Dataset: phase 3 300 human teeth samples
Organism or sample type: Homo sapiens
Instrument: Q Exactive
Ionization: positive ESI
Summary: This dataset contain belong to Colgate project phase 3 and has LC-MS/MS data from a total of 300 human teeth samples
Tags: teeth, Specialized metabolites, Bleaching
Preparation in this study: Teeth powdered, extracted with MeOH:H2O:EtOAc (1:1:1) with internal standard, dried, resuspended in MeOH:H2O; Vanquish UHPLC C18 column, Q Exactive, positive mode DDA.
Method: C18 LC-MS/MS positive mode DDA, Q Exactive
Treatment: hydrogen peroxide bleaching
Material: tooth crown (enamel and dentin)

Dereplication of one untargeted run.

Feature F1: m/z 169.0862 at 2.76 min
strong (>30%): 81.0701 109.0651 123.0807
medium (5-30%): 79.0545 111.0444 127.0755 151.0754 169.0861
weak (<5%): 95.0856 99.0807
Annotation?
Ion formula C9H13O3+; adduct and structure open. Estimated probability 1.00.
Peak assignments: m/z 79.0545 C6H7+; m/z 81.0701 C6H9+; m/z 95.0856 C7H11+; m/z 99.0807 C6H11O+; m/z 109.0651 C7H9O+; m/z 111.0444 C6H7O2+; m/z 127.0755 C7H11O2+; m/z 151.0754 C9H11O2+; m/z 169.0861 precursor

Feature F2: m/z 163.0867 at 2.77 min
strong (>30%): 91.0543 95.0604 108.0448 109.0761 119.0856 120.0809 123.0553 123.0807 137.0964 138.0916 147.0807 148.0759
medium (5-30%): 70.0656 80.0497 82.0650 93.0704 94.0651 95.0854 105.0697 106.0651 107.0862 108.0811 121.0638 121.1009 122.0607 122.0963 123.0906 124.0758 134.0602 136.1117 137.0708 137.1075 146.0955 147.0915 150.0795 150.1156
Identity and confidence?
Ion formula C9H11N2O+; adduct and structure open. Estimated probability 0.98.
Peak assignments: m/z 70.0656 C4H8N+; m/z 80.0497 C5H6N+; m/z 82.0650 C5H8N+; m/z 91.0543 C7H7+; m/z 93.0704 C7H9+; m/z 94.0651 C6H8N+; m/z 95.0604 C5H7N2+; m/z 95.0854 C7H11+; m/z 105.0697 C8H9+; m/z 106.0651 C7H8N+; m/z 107.0862 C8H11+; m/z 108.0448 C6H6NO+; m/z 108.0811 C7H10N+; m/z 109.0761 C6H9N2+; m/z 120.0809 C8H10N+; m/z 122.0607 C7H8NO+; m/z 123.0553 C6H7N2O+; m/z 124.0758 C7H10NO+; m/z 134.0602 C8H8NO+; m/z 137.0708 C7H9N2O+

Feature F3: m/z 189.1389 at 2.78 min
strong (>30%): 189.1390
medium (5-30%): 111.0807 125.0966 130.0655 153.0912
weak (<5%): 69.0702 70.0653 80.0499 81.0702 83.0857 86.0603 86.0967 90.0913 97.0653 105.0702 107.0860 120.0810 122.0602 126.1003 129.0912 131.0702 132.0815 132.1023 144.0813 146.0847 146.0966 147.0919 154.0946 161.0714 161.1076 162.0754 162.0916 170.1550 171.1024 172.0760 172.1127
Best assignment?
Ion formula C12H17N2+; adduct and structure open. Estimated probability 0.91.
Peak assignments: m/z 69.0702 C5H9+; m/z 70.0653 C4H8N+; m/z 80.0499 C5H6N+; m/z 81.0702 C6H9+; m/z 83.0857 C6H11+; m/z 86.0967 C5H12N+; m/z 105.0702 C8H9+; m/z 107.0860 C8H11+; m/z 120.0810 C8H10N+; m/z 130.0655 C9H8N+; m/z 132.0815 C9H10N+; m/z 144.0813 C10H10N+; m/z 146.0847 C9H10N2+•; m/z 146.0966 C10H12N+; m/z 147.0919 C9H11N2+; m/z 161.1076 C10H13N2+; m/z 172.1127 C12H14N+; m/z 189.1390 precursor

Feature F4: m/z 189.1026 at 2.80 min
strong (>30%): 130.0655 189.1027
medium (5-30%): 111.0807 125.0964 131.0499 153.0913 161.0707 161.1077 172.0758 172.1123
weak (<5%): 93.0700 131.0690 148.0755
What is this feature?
Ion formula C11H13N2O+; adduct and structure open. Estimated probability 1.00.
Peak assignments: m/z 93.0700 C7H9+; m/z 111.0807 C7H11O+; m/z 130.0655 C9H8N+; m/z 131.0499 C9H7O+; m/z 148.0755 C9H10NO+; m/z 161.0707 C9H9N2O+; m/z 161.1077 C10H13N2+; m/z 172.0758 C11H10NO+; m/z 189.1027 precursor

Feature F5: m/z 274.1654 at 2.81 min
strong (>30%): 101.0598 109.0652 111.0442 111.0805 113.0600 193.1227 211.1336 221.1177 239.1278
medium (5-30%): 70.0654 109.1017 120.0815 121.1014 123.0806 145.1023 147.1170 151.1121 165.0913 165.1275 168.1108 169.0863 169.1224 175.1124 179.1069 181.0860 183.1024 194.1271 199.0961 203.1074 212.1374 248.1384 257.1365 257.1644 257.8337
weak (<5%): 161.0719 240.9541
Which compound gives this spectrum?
Ion formula C13H24NO5+; adduct and structure open. Estimated probability 1.00.
Peak assignments: m/z 101.0598 C5H9O2+; m/z 109.0652 C7H9O+; m/z 109.1017 C8H13+; m/z 111.0442 C6H7O2+; m/z 111.0805 C7H11O+; m/z 113.0600 C6H9O2+; m/z 121.1014 C9H13+; m/z 145.1023 C11H13+; m/z 147.1170 C11H15+; m/z 151.1121 C10H15O+; m/z 165.0913 C10H13O2+; m/z 165.1275 C11H17O+; m/z 169.0863 C9H13O3+; m/z 169.1224 C10H17O2+; m/z 175.1124 C12H15O+; m/z 179.1069 C11H15O2+; m/z 181.0860 C10H13O3+; m/z 183.1024 C10H15O3+; m/z 193.1227 C12H17O2+; m/z 199.0961 C10H15O4+; m/z 203.1074 C13H15O2+; m/z 211.1336 C12H19O3+; m/z 221.1177 C13H17O3+; m/z 239.1278 C13H19O4+
